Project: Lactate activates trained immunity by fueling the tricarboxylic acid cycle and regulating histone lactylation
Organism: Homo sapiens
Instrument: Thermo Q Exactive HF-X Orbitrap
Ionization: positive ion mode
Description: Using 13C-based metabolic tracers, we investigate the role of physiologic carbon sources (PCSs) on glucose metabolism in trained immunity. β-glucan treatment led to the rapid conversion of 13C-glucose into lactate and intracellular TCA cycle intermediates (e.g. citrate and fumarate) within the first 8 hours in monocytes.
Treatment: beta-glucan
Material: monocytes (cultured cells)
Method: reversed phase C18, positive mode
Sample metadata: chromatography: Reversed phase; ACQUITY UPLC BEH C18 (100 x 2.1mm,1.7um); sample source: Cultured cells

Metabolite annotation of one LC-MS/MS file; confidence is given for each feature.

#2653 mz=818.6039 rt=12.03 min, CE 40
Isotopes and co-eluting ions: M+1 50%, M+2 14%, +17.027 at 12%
184.073 100
86.096 17 C5H12N+
125.000 13
Call: [M+H]+ of PC O-40:7, C48H84NO7P (rule-based lipid annotation).

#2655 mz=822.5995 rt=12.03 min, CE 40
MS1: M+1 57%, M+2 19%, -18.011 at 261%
184.073 100
86.096 21 C5H12N+
125.000 17
98.984 5 H4O4P+
60.081 5 C3H10N+
Call: Composition C47H85NO8P+; not identified further. Class: Glycerophospholipids. Estimated probability 0.99.

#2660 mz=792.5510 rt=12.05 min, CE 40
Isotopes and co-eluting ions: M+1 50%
651.534 100 C43H71O4+
91.054 12 C7H7+
79.054 9 C6H7+
95.086 8 C7H11+
67.054 8 C5H7+
71.086 6 C5H11+
81.070 6 C6H9+
93.070 6 C7H9+
85.101 5 C6H13+
105.070 5 C8H9+
131.086 5 C10H11+
341.304 5 C21H41O3+
57.070 4 C4H9+
Call: Level 3: PE 40:6 | C45H78NO8P | [M+H]+.

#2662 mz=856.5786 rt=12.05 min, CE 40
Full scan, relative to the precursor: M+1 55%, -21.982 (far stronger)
673.515 100
797.507 91 C45H75NaO8P+ (C3H9N lost)
856.580 64 precursor
146.982 62 C2H5NaO4P+
86.096 60 C5H12N+
71.073 13
91.054 12 C7H7+
79.054 9 C6H7+
67.054 9 C5H7+
95.085 7 C7H11+
105.070 7 C8H9+
93.070 7 C7H9+
81.070 6 C6H9+
651.534 5
117.070 5 C9H9+
85.101 5 C6H13+
71.086 5 C5H11+
303.744 4
Call: Likely formula C48H84NO8P ([M+Na]+, ion C48H84NNaO8P+). Class: Glycerophospholipids. Estimated probability 0.91.

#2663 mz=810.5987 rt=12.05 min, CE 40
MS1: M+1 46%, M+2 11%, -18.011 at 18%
184.073 100
86.096 23 C5H12N+
125.000 20
Call: Fragments are those of a phosphatidylcholine. Mass fits PC 38:4, C46H84NO8P, as [M+H]+.

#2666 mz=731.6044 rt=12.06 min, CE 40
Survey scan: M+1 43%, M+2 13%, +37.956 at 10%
184.073 100
86.096 19 C5H12N+
125.000 14
Call: Level 3: SM 36:1;O2 | C41H83N2O6P | [M+H]+.

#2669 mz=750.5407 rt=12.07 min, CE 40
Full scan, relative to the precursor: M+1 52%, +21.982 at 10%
387.289 100 C25H39O3+
364.261 26 C18H39NO4P+
79.054 19 C6H7+
303.761 17
91.054 17 C7H7+
184.073 16
67.054 16 C5H7+
81.070 16 C6H9+
93.070 15 C7H9+
131.086 10 C10H11+
266.285 10 C18H36N+
119.085 9 C9H11+
456.956 8
504.109 8
352.098 8
326.934 8
609.515 7
283.047 7
55.054 7 C4H7+
289.135 7
684.711 7
129.881 7
Call: Composition C43H77NO7P+; not identified further. Class: Glycerophospholipids. Estimated probability 0.99.

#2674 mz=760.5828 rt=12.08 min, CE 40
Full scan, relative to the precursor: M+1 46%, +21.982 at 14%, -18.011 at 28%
184.073 100
86.096 19 C5H12N+
125.000 14
Call: Lipid: PC 34:1 (C42H82NO8P, [M+H]+).

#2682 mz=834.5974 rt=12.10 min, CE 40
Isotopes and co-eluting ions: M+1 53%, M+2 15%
184.073 100
86.096 27 C5H12N+
125.000 20
Call: Level 3: PC 40:6 | C48H84NO8P | [M+H]+.

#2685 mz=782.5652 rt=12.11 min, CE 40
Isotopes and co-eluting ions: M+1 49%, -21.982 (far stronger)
146.982 100 C2H5NaO4P+
184.073 96
782.565 89 precursor
86.096 77 C5H12N+
723.490 71 C39H73NaO8P+ (C3H9N lost)
599.500 64
303.758 19
95.085 17 C7H11+
125.000 16
577.517 15
81.070 14 C6H9+
57.070 13 C4H9+
71.073 12
69.070 12 C5H9+
71.086 12 C5H11+
303.738 10
85.101 7 C6H13+
83.085 7 C6H11+
67.054 6 C5H7+
288.314 6
98.984 6
467.249 6
Call: Ion formula probably C42H82NNaO8P+. Class: Glycerophospholipids. Estimated probability 0.64.

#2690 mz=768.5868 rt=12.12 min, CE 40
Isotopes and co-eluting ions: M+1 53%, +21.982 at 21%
627.533 100 C41H71O4+
184.073 59
341.304 37 C21H41O3+
91.054 19 C7H7+
67.054 17 C5H7+
95.085 17 C7H11+
81.070 16 C6H9+
86.096 14 C5H12N+
79.054 13 C6H7+
71.086 12 C5H11+
57.070 12 C4H9+
105.070 12 C8H9+
119.086 10 C9H11+
125.000 10
93.070 8 C7H9+
85.101 8 C6H13+
303.746 8
133.101 6 C10H13+
69.070 6 C5H9+
109.101 6 C8H13+
203.180 6 C15H23+
83.085 5 C6H11+
Call: Lipid: PC O-36:4 (C44H82NO7P, [M+H]+).

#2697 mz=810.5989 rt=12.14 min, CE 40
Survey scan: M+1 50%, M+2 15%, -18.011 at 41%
184.073 100
86.096 20 C5H12N+
125.000 15
Call: Lipid: PC 38:4 (C46H84NO8P, [M+H]+).

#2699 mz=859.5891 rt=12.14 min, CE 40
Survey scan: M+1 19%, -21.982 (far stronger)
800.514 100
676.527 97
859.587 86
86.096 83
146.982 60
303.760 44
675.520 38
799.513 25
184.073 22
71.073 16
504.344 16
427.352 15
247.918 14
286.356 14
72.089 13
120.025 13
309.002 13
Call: No confident match or formula.

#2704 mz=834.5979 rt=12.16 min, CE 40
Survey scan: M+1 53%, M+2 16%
184.073 100
86.096 23 C5H12N+
125.000 18
Call: phosphatidylcholine; PC 40:6; C48H84NO8P; [M+H]+.

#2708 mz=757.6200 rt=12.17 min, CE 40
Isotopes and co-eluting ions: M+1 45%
184.073 100
86.096 23 C5H12N+
125.000 18
Call: Lipid SM 38:2;O2 (C43H85N2O6P, [M+H]+); chains and positions are not fixed. Estimated probability 0.98.

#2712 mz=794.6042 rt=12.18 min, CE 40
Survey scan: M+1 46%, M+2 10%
184.073 100
86.096 23 C5H12N+
125.000 17
653.541 8
303.747 6
60.081 4 C3H10N+
Call: Level 3: PC O-38:5 | C46H84NO7P | [M+H]+.

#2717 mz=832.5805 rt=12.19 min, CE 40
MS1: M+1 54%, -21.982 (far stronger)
649.516 100
773.507 78 C43H75NaO8P+ (C3H9N lost)
832.582 63 precursor
86.096 50 C5H12N+
146.982 38 C2H5NaO4P+
71.073 10
91.054 10 C7H7+
627.533 8
67.054 6 C5H7+
95.085 6 C7H11+
81.070 5 C6H9+
79.054 5 C6H7+
105.070 5 C8H9+
184.073 5
119.086 4 C9H11+
Call: Composition C46H84NNaO8P+; not identified further. Class: Glycerophospholipids. Estimated probability 0.97.

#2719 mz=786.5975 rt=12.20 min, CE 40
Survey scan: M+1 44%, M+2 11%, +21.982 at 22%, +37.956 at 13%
184.073 100
86.096 19 C5H12N+
125.000 15
786.599 4 precursor
Call: Fragments are those of a phosphatidylcholine. Mass fits PC 36:2, C44H84NO8P, as [M+H]+. Only the total of carbons and double bonds is known.

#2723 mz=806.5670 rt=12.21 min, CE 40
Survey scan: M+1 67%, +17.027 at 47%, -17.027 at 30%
184.073 100
86.096 25 C5H12N+
125.000 16
303.753 5
Call: [M+H]+ of PC 38:6, C46H80NO8P (rule-based lipid annotation). Sum composition; the individual chains are not resolved.

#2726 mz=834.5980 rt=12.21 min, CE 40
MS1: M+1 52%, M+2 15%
184.073 100
86.096 27 C5H12N+
125.000 21
303.753 5
834.592 5 precursor
Call: Lipid PC 40:6 (C48H84NO8P, [M+H]+); chains and positions are not fixed. Estimated probability 0.98.
